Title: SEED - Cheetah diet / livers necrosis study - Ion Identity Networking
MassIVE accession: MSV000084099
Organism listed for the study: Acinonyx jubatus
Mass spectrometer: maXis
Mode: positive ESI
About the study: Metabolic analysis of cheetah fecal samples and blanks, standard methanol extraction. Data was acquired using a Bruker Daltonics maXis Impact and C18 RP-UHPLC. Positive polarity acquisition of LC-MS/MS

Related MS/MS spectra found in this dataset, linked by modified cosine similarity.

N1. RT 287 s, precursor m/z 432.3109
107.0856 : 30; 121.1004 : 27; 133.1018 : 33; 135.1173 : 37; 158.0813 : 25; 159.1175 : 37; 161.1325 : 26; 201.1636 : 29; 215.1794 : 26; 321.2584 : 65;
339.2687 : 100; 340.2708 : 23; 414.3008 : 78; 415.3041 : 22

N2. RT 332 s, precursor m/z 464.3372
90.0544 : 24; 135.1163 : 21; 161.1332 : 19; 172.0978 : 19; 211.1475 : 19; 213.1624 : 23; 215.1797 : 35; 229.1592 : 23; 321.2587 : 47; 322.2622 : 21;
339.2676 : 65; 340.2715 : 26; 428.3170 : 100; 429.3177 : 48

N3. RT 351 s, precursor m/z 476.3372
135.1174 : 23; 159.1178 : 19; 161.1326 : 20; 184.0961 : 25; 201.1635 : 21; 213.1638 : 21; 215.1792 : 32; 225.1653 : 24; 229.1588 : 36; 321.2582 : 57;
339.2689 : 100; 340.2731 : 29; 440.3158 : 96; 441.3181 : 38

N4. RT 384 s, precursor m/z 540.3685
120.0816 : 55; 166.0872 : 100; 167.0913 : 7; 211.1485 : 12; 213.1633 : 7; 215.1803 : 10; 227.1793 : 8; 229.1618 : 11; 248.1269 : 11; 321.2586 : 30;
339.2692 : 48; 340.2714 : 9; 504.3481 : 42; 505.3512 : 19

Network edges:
N3 - N2: 12.0000 (+C)
N4 - N2: 76.0312 (+C6H4)
N2 - N1: 32.0263 (+CH4O)

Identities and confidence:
N2: Putatively Ala-DCA (C27H45NO5, [M+H]+): CC(NC(=O)CCC(C)C1CCC2C3CCC4CC(O)CCC4(C)C3CC(O)C12C)C(=O)O Alternative with the same formula: CC(CCC(=O)NCCC(=O)O)C1CCC2C3CCC4CC(O)CCC4(C)C3CC(O)C12C.
N3: Composition C28H46NO5+; not identified further. Class: Steroids and steroid derivatives.
N4: Putatively Phe-DCA (C33H49NO5, [M+H]+): CC(CCC(=O)NC(Cc1ccccc1)C(=O)O)C1CCC2C3CCC4CC(O)CCC4(C)C3CC(O)C12C Alternative with the same formula: Phenylalanine conjugated chenodeoxycholic acid (CC(CCC(=O)NC(Cc1ccccc1)C(=O)O)C1CCC2C3C(O)CC4CC(O)CCC4(C)C3CCC12C).
N1: C26H43NO5, seen as [M+H-H2O]+. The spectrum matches glycodeoxycholic acid, C1CC(C(C)CCC(=O)NCC(=O)O)C2(C)C(O)CC3C(CCC4CC(O)CCC43C)C12 (MSI level 2). Compound class: Lipids and lipid-like molecules > Steroids and steroid derivatives.
